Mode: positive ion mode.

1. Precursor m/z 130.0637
- main peaks [20-100%]: 130.0649 [C9H8N+ (precursor)]
- other peaks [0-20%]: 103.0544 [C8H7+ loss of HCN]; 77.0390 [C6H5+ loss of C3H3N]; 102.0466 [C8H6+•]; 128.0495
Annotation?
Composition C9H8N+; not identified further. (p = 1.00). tR 307 s.

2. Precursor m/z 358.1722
- main peaks [20-100%]: 358.1760 [C19H24N3O4+ (precursor)]; 260.1393 [C14H18N3O2+ loss of C5H6O2]; 97.0759 [C5H9N2+]; 136.0752 [C8H10NO+]
- other peaks [0-20%]: 356.1600; 338.1495; 199.0864 [C12H11N2O+]; 137.0727; 107.0493 [C7H7O+]; 243.1120 [C14H15N2O2+]; 330.1821 [C18H24N3O3+ loss of CO]; 250.1199 [C14H18O4+•]; 151.1224 [C9H15N2+]
Best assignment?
Ion C19H24N3O4+, likely [M+H]+ of C19H23N3O4; structure open. (p = 0.96). tR 307 s.

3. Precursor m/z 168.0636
- main peaks [20-100%]: 168.0652 [C8H10NO3+ (precursor)]; 126.0545 [C6H8NO2+ loss of C2H2O]; 150.0551 [C8H8NO2+ loss of H2O]
- other peaks [0-20%]: 138.0781; 122.0606 [C7H8NO+ loss of CH2O2]; 109.0760; 137.0712; 125.0708; 94.0657 [C6H8N+ loss of C2H2O3]; 80.0490 [C5H6N+ loss of C3H4O3]
Which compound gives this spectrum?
Ion C8H10NO3+, likely [M+H]+ of C8H9NO3; structure open. (p = 0.98). tR 307 s.
Possible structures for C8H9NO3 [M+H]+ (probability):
  0.18 2-acetyl-3-hydroxy-1-methylpyridin-4-one, CC(=O)c1c(O)c(=O)ccn1C
  0.82 none of these

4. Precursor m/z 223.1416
- main peaks [20-100%]: 223.1437 [C12H19N2O2+ (precursor)]; 205.1331 [C12H17N2O+ loss of H2O]; 122.0835 [C7H10N2+•]; 177.1378 [C11H17N2+ loss of CH2O2]; 121.0756 [C7H9N2+]; 123.0911 [C7H11N2+]
- other peaks [0-20%]: 143.0731 [C10H9N+•]; 135.0914 [C8H11N2+ loss of C4H8O2]; 221.0700; 80.0492 [C5H6N+]; 163.1235 [C10H15N2+ loss of C2H4O2]; 206.1360; 149.1075 [C9H13N2+ loss of C3H6O2]
Identity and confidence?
Tentative composition C12H19N2O2+. (p = 0.66). tR 320 s.

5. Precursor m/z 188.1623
- main peaks [20-100%]: 86.0966 [C5H12N+]
- other peaks [0-20%]: 188.1638 [C10H22NO2+ (precursor)]; 87.0998; 132.1021 [C6H14NO2+ loss of C4H8]
What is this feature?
Ion C10H22NO2+, likely [M+H]+ of C10H21NO2; structure open. (p = 0.98). tR 327 s.

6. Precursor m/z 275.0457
- main peaks [20-100%]: 239.0269 [C13H7N2OS+ loss of 2 H2O]; 257.0369 [C13H9N2O2S+ loss of H2O]
- other peaks [0-20%]: 240.0300; 211.0332 [C12H7N2S+ loss of CH2O2 + H2O]; 195.0545 [C12H7N2O+ loss of CH4O2S]; 275.0481 [C13H11N2O3S+ (precursor)]; 193.0394; 258.0420; 227.0269 [C12H7N2OS+ loss of CH4O2]; 241.0248; 84.0812
What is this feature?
Ion C13H11N2O3S+, likely [M+H]+ of C13H10N2O3S; structure open. (p = 0.96). tR 340 s.

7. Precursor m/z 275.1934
- main peaks [20-100%]: 131.0814 [C5H11N2O2+]; 86.0603 [C4H8NO+]; 275.1961 [C13H27N2O4+ (precursor)]; 114.0549 [C5H8NO2+]; 116.0705 [C5H10NO2+]; 149.0919 [C5H13N2O3+]; 70.0656 [C4H8N+]
- other peaks [0-20%]: 85.0763 [C4H9N2+]; 132.0653 [C5H10NO3+]; 257.1855 [C13H25N2O3+ loss of H2O]; 132.0841; 239.0271; 127.1115 [C8H15O+]; 68.0500 [C4H6N+]
What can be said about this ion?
Ion C13H27N2O4+, likely [M+H]+ of C13H26N2O4; structure open. (p = 1.00). tR 348 s.
Possible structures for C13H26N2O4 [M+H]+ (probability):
  0.13 CCCCCCCC(=O)N(O)CCCC(N)C(=O)O (in silico)
  0.87 none of these

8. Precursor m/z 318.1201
- main peaks [20-100%]: 318.1234 [C19H16N3O2+ (precursor)]
- other peaks [0-20%]: 171.0912 [C11H11N2+]; 182.0834 [C12H10N2+•]; 274.1322 [C18H16N3+ loss of CO2]; 181.0758 [C12H9N2+]; 273.1249 [C18H15N3+•]; 144.0808 [C10H10N+]; 272.1182 [C18H14N3+ loss of CH2O2]; 172.0949; 154.0650 [C11H8N+]; 303.1012 [C18H13N3O2+•]; 183.0864; 130.0652 [C9H8N+]; 232.1000
Which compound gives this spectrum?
Composition C19H16N3O2+; not identified further. (p = 0.95). tR 348 s.

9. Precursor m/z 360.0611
- main peaks [20-100%]: 342.0542 [C16H12N3O4S+ loss of H2O]; 239.0277 [C13H7N2OS+]; 160.0213 [C9H6NS+]; 241.0430 [C13H9N2OS+]; 343.0583
- other peaks [0-20%]: 267.0224; 257.0376 [C13H9N2O2S+]; 211.0332 [C12H7N2S+]; 213.0483 [C12H9N2S+]; 240.0321; 208.0636; 161.0234; 186.0369 [C11H8NS+]; 172.0216 [C10H6NS+]
What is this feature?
Ion C16H14N3O5S+, likely [M+H]+ of C16H13N3O5S; structure open. (p = 0.99). tR 348 s.
Possible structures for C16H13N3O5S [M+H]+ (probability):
  0.49 Indolokine A8, O=C(O)CNC(=O)C1=NC(C(=O)O)=C(c2c[nH]c3ccccc23)SC1
  0.51 none of these

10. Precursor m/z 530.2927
- main peaks [20-100%]: 229.1541 [C11H21N2O3+]; 530.2974 [C27H40N5O6+ (precursor)]; 127.0866 [C6H11N2O+]; 155.0814 [C7H11N2O2+]; 70.0655 [C4H8N+]
- other peaks [0-20%]: 230.1576; 120.0811 [C8H10N+]; 302.1503 [C16H20N3O3+]; 376.2225 [C20H30N3O4+]; 275.1964 [C13H27N2O4+]; 284.1399 [C16H18N3O2+]; 183.1488 [C10H19N2O+]
What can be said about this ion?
Ion C27H40N5O6+, likely [M+H]+ of C27H39N5O6; structure open. Likely class: Polypeptides. (p = 1.00). tR 352 s.
Possible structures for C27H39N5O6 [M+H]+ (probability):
  0.49 CCC(C)C(NC(=O)C1CCCN1C(=O)C(Cc1ccccc1)NC(=O)C1CCCN1C(=O)CN)C(=O)O
  0.21 CC(C)CC(NC(=O)C1CCCN1C(=O)C(Cc1ccccc1)NC(=O)C1CCCN1C(=O)CN)C(=O)O
  0.30 none of these

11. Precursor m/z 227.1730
- main peaks [20-100%]: 227.1750 [C12H23N2O2+ (precursor)]; 86.0968 [C5H12N+]
- other peaks [0-20%]: 182.1539 [C11H20NO+ loss of CH3NO]; 114.0912 [C6H12NO+]; 199.1796 [C11H23N2O+ loss of CO]; 154.1593 [C10H20N+ loss of C2H3NO2]; 72.0445 [C3H6NO+]; 98.0965 [C6H12N+]; 111.0057; 87.1000; 183.1574; 182.0823; 225.1392
What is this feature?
Composition C12H23N2O2+; not identified further. Likely class: Carboxylic acids and derivatives. (p = 1.00). tR 354 s.

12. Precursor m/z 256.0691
- main peaks [20-100%]: 238.0606 [C13H8N3O2+ loss of H2O]
- other peaks [0-20%]: 95.0237 [C4H3N2O+]; 239.0647; 144.0441 [C9H6NO+]; 170.0238; 188.0337 [C10H6NO3+ loss of C3H4N2]; 254.1276; 140.0693; 114.0325; 112.0757
Annotation?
Ion C13H10N3O3+, likely [M+H]+ of C13H9N3O3; structure open. (p = 0.89). tR 362 s.

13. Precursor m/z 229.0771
- main peaks [20-100%]: 229.0794 [C13H13N2S+ (precursor)]; 214.0556 [C12H10N2S+•]
- other peaks [0-20%]: 182.0832 [C12H10N2+•]; 215.0589; 181.0760 [C12H9N2+ loss of CH4S]; 122.0841; 170.0840; 216.0519
Annotation?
Ion C13H13N2S+, likely [M+H]+ of C13H12N2S; structure open. (p = 0.98). tR 365 s.
Possible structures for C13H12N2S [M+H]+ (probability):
  0.41 1-methyl-4-methylthio-beta-carboline, CSc1cnc(C)c2[nH]c3ccccc3c12
  0.03 CSc1ccc2c(c1)[nH]c1c(C)nccc12 (in silico)
  0.03 CSc1cc2c([nH]c3ccccc32)c(C)n1 (in silico)
  0.53 none of these

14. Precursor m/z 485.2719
- main peaks [20-100%]: 132.0807 [C9H10N+]; 257.1278 [C15H17N2O2+]; 201.1384 [C13H17N2+]; 485.2768 [C26H37N4O5+ (precursor)]; 241.1540 [C12H21N2O3+]
- other peaks [0-20%]: 229.1339 [C14H17N2O+]; 133.0836; 120.0810 [C8H10N+]; 202.1418; 70.0654 [C4H8N+]; 258.1310; 84.0811 [C5H10N+]; 242.1555
What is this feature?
Composition C26H37N4O5+; not identified further. (p = 0.92). tR 366 s.

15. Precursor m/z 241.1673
- main peaks [20-100%]: 241.1700 [C16H21N2+ (precursor)]
- other peaks [0-20%]: 91.0545 [C7H7+]; 186.1148 [C12H14N2+•]; 185.1071 [C12H13N2+ loss of C4H8]; 124.1115 [C8H14N+]; 149.1071 [C9H13N2+ loss of C7H8]
Best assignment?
Composition C16H21N2+; not identified further. (p = 0.99). tR 366 s.

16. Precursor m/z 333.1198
- main peaks [20-100%]: 273.1022 [C18H13N2O+ loss of C2H4O2]; 333.1227 [C20H17N2O3+ (precursor)]; 315.1122 [C20H15N2O2+ loss of H2O]; 274.1046
- other peaks [0-20%]: 130.0648 [C9H8N+]; 287.1192 [C19H15N2O+ loss of CH2O2]; 144.0435 [C9H6NO+]
What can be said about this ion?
Ion C20H17N2O3+, likely [M+H]+ of C20H16N2O3; structure open. (p = 0.94). tR 368 s.

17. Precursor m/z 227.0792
- main peaks [20-100%]: 227.0811 [C13H11N2O2+ (precursor)]; 181.0762 [C12H9N2+ loss of CH2O2]; 209.0702 [C13H9N2O+ loss of H2O]
- other peaks [0-20%]: 154.0649 [C11H8N+ loss of C2H3NO2]; 157.0757 [C10H9N2+ loss of C3H2O2]; 155.0604 [C10H7N2+ loss of C3H4O2]; 182.0804; 167.0635; 211.0501 [C12H7N2O2+ loss of CH4]; 185.0696; 182.0597 [C12H8NO+ loss of CH3NO]
What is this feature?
Ion C13H11N2O2+, likely [M+H]+ of C13H10N2O2; structure open. (p = 0.99). tR 378 s.
Possible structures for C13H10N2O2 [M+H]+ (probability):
  0.46 Sphecoline G, CC(=O)c1nc(O)cc2c1[nH]c1ccccc12
  0.07 4-methyl-1,10-dihydro-1,10-phenanthroline-2,9-dione, Cc1cc(=O)[nH]c2c1ccc1ccc(=O)[nH]c12
  0.03 C=C(O)c1c[nH]c2c(=O)[nH]c3ccccc3c12
  0.03 CC(=O)c1cc(=O)[nH]c2[nH]c3ccccc3c12 (in silico)
  0.41 none of these

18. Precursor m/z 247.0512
- main peaks [20-100%]: 144.0439 [C9H6NO+]; 227.0273
- other peaks [0-20%]: 247.0533 [C12H11N2O2S+ (precursor)]; 245.1284; 120.0807; 145.0482; 228.0293; 70.0655; 104.0160 [C3H6NOS+]; 98.0597; 120.0445 [C7H6NO+]; 116.0494 [C8H6N+]; 172.0220 [C10H6NS+ loss of C2H5NO2]
Identity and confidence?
Ion C12H11N2O2S+, likely [M+H]+ of C12H10N2O2S; structure open. (p = 0.84). tR 378 s.

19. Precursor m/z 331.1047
- main peaks [20-100%]: 331.1075 [C20H15N2O3+ (precursor)]; 313.0972 [C20H13N2O2+ loss of H2O]; 287.1172 [C19H15N2O+ loss of CO2]; 285.1018 [C19H13N2O+ loss of CH2O2]; 130.0655 [C9H8N+]
- other peaks [0-20%]: 196.0393; 314.1003; 288.1208; 286.1043; 329.1104; 144.0456; 283.1054; 199.0335; 197.0423
Identity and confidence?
Ion C20H15N2O3+, likely [M+H]+ of C20H14N2O3; structure open. (p = 0.95). tR 386 s.

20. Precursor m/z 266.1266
- main peaks [20-100%]: 266.1287 [C16H16N3O+ (precursor)]; 144.0439 [C9H6NO+]; 121.0756 [C7H9N2+]; 123.0917 [C7H11N2+]; 149.0704 [C8H9N2O+]
- other peaks [0-20%]: 145.0475; 139.0861 [C7H11N2O+]; 221.0709 [C14H9N2O+ loss of C2H7N]; 122.0231; 116.0504; 264.1486
Best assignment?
Ion C16H16N3O+, likely [M+H]+ of C16H15N3O; structure open. (p = 0.92). tR 388 s.
Possible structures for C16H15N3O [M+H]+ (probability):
  0.07 CN(C)c1ccc(C(=O)c2c[nH]c3ccccc23)cn1 (in silico)
  0.05 N-(4-aminophenyl)-N-methyl-1H-indole-3-carboxamide, CN(C(=O)c1c[nH]c2ccccc12)c1ccc(N)cc1
  0.88 none of these

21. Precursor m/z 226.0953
- main peaks [20-100%]: 226.0969 [C13H12N3O+ (precursor)]; 181.0753 [C12H9N2+ loss of CH3NO]; 208.0870 [C13H10N3+ loss of H2O]
- other peaks [0-20%]: 143.0611 [C9H7N2+ loss of C4H5NO]; 198.1017 [C12H12N3+ loss of CO]; 154.0645 [C11H8N+ loss of C2H4N2O]; 182.0802; 117.0562; 130.0646 [C9H8N+ loss of C4H4N2O]; 116.0498 [C8H6N+]
Which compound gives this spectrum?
Ion C13H12N3O+, likely [M+H]+ of C13H11N3O; structure open. (p = 0.98). tR 391 s.

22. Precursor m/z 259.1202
- main peaks [20-100%]: 259.1230 [C18H15N2+ (precursor)]; 181.0755 [C12H9N2+ loss of C6H6]
- other peaks [0-20%]: 182.0785; 154.0649 [C11H8N+]; 91.0546 [C7H7+]; 144.0431
What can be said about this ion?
Ion C18H15N2+, likely [M+H]+ of C18H14N2; structure open. (p = 1.00). tR 394 s.
Possible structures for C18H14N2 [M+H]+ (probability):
  0.16 1-benzyl-9H-pyrido[3,4-b]indole, c1ccc(Cc2nccc3c2[nH]c2ccccc23)cc1
  0.07 Marinoquinoline C, c1ccc(Cc2nc3ccccc3c3cc[nH]c23)cc1
  0.77 none of these

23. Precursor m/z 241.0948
- main peaks [20-100%]: 241.0968 [C14H13N2O2+ (precursor)]; 211.0864 [C13H11N2O+ loss of CH2O]; 167.0607 [C11H7N2+ loss of C3H6O2]; 223.0859 [C14H11N2O+ loss of H2O]; 185.0707 [C11H9N2O+ loss of C3H4O]
- other peaks [0-20%]: 193.0755 [C13H9N2+ loss of CH4O2]; 169.0761 [C11H9N2+ loss of C3H4O2]; 206.0834 [C14H10N2+•]; 168.0627; 212.0900; 140.0491 [C10H6N+]; 194.0801
What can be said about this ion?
Ion C14H13N2O2+, likely [M+H]+ of C14H12N2O2; structure open. (p = 1.00). tR 397 s.
Possible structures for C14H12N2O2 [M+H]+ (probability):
  0.19 3-hydroxy-1-(9H-pyrido[3,4-b]indol-1-yl)propan-1-one, O=C(CCO)c1nccc2c1[nH]c1ccccc12 (in silico)
  0.81 none of these

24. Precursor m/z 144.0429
- main peaks [20-100%]: 144.0440 [C9H6NO+ (precursor)]; 89.0389 [C7H5+ loss of C2HNO]; 116.0495 [C8H6N+ loss of CO]
- other peaks [0-20%]: 117.0534; 90.0417; 132.0446
Identity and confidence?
Composition C9H6NO+; not identified further. (p = 1.00). tR 414 s.
Possible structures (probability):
  0.06 Indole-2-carboxylic acid, O=C(O)c1cc2ccccc2[nH]1 as [M+H-H2O]+
  0.04 O=c1c2[nH]c3ccccc3c12 as [M+H]+ (in silico)
  0.90 none of these

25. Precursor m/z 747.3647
- main peaks [20-100%]: 233.1285 [C13H17N2O2+]; 376.1870 [C19H26N3O5+]; 70.0657 [C4H8N+]; 261.1237 [C14H17N2O3+]; 747.3707 [C39H51N6O9+ (precursor)]; 632.3088 [C34H42N5O7+]; 86.0967 [C5H12N+]
- other peaks [0-20%]: 234.1313; 116.0708 [C5H10NO2+]; 633.3115; 279.1334 [C14H19N2O4+]; 377.1906; 136.0756 [C8H10NO+]; 604.3132
What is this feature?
Ion C39H51N6O9+, likely [M+H]+ of C39H50N6O9; structure open. (p = 0.99). tR 420 s.
Possible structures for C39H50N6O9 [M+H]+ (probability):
  0.16 CC(C)CC(NC(=O)C(Cc1ccccc1)NC(=O)C1CCC(=O)N1)C(=O)N1CCCC1C(=O)NC(Cc1ccc(O)cc1)C(=O)N1CCCC1C(=O)O (in silico)
  0.84 none of these

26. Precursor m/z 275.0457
- main peaks [20-100%]: 144.0440 [C9H6NO+]
- other peaks [0-20%]: 145.0474; 130.0499; 275.0476 [C13H11N2O3S+ (precursor)]; 112.0390 [C5H6NO2+]; 132.0113 [C4H6NO2S+]; 148.0601; 86.0060 [C3H4NS+]; 116.0492 [C8H6N+]
What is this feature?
Ion C13H11N2O3S+, likely [M+H]+ of C13H10N2O3S; structure open. (p = 0.95). tR 422 s.
Possible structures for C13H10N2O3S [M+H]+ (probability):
  0.49 Indolokine A4, O=C(C1=NC(C(=O)O)CS1)c1c[nH]c2ccccc12
  0.51 none of these

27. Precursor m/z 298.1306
- main peaks [20-100%]: 298.1333 [C20H16N3+ (precursor)]
- other peaks [0-20%]: 181.0754 [C12H9N2+]; 169.0764 [C11H9N2+]; 182.0822
Which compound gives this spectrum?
Ion C20H16N3+, likely [M+H]+ of C20H15N3; structure open. (p = 0.97). tR 425 s.
Possible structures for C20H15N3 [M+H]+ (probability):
  0.40 1-(1H-indol-3-ylmethyl)-9H-pyrido[3,4-b]indole, c1ccc2c(Cc3nccc4c3[nH]c3ccccc34)c[nH]c2c1
  0.05 3-[5-(1H-indol-3-yl)-1H-pyrrol-2-yl]-1H-indole, c1ccc2c(-c3ccc(-c4c[nH]c5ccccc45)[nH]3)c[nH]c2c1
  0.04 4-(indol-1-ylmethyl)-3H-pyrrolo[2,3-c]quinoline, c1ccc2c(c1)ccn2Cc1nc2ccccc2c2cc[nH]c12
  0.04 2-[4-(1H-indol-2-yl)-1H-pyrrol-3-yl]-1H-indole, c1ccc2[nH]c(-c3c[nH]cc3-c3cc4ccccc4[nH]3)cc2c1
  0.47 none of these

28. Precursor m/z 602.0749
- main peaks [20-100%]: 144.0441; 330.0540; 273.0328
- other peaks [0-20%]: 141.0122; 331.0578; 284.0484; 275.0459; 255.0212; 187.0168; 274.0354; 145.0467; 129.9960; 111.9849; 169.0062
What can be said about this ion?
Unknown. tR 427 s.

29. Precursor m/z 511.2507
- main peaks [20-100%]: 227.1172 [C14H15N2O+]; 255.1122 [C15H15N2O2+]; 283.1071 [C16H15N2O3+]
- other peaks [0-20%]: 130.0650 [C9H8N+]; 228.1208; 70.0656 [C4H8N+]; 229.1543 [C11H21N2O3+]; 256.1160; 380.1593 [C21H22N3O4+]; 284.1096; 144.0447 [C9H6NO+]
Identity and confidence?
Ion C27H35N4O6+, likely [M+H]+ of C27H34N4O6; structure open. (p = 0.97). tR 431 s.

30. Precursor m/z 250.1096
- main peaks [20-100%]: 182.0489 [C6H8N5S+ loss of C5H8]; 250.1115 [C11H16N5S+ (precursor)]; 134.0457 [C5H4N5+]
- other peaks [0-20%]: 194.0487 [C7H8N5S+ loss of C4H8]; 165.0226 [C6H5N4S+ loss of C5H11N]; 183.0506; 167.0254
Annotation?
Ion C11H16N5S+, likely [M+H]+ of C11H15N5S; structure open. Likely class: Imidazopyrimidines. (p = 0.98). tR 433 s.
Possible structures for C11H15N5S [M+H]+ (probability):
  0.34 N-(3-methylbut-2-enyl)-2-methylsulfanyl-7H-purin-6-amine, CSc1nc(NCC=C(C)C)c2[nH]cnc2n1
  0.66 none of these

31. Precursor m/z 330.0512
- main peaks [20-100%]: 144.0442 [C9H6NO+]; 330.0540 [C15H12N3O4S+ (precursor)]
- other peaks [0-20%]: 141.0115 [C5H5N2OS+]; 111.9851 [C4H2NOS+]; 145.0474; 284.0488 [C14H10N3O2S+ loss of CH2O2]; 273.0328 [C13H9N2O3S+ loss of C2H3NO]; 187.0170; 255.0220 [C13H7N2O2S+ loss of C2H5NO2]
What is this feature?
Composition C15H12N3O4S+; not identified further. (p = 1.00). tR 436 s.

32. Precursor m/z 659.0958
- main peaks [20-100%]: 330.0542; 144.0443 [C9H6NO+]
- other peaks [0-20%]: 331.0572; 284.0486; 141.0115 [C5H5N2OS+]; 273.0326; 187.0170; 255.0220; 169.0064 [C6H5N2O2S+]; 145.0475; 332.0526
Which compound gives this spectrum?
Composition C30H23N6O8S2+; not identified further. Likely class: Carboxylic acids and derivatives. (p = 0.99). tR 437 s.

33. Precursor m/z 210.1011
- main peaks [20-100%]: 210.1023 [C13H12N3+ (precursor)]
- other peaks [0-20%]: 169.0759 [C11H9N2+ loss of C2H3N]; 183.0914 [C12H11N2+ loss of HCN]; 142.0647 [C10H8N+ loss of C3H4N2]; 115.0546 [C9H7+ loss of C4H5N3]; 143.0611 [C9H7N2+ loss of C4H5N]; 98.0601; 117.0570 [C8H7N+•]; 70.0648; 193.0753 [C13H9N2+ loss of NH3]; 154.0726; 86.0964; 195.0783 [C12H9N3+•]; 182.1173
Which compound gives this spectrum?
Composition C13H12N3+; not identified further. (p = 1.00). tR 441 s.

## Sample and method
Species: Burkholderia
MS platform: impact
Run details: time: 48 h; medium: LB; extract: ethyl acetate
Study: Burkholderia trimethoprim LB
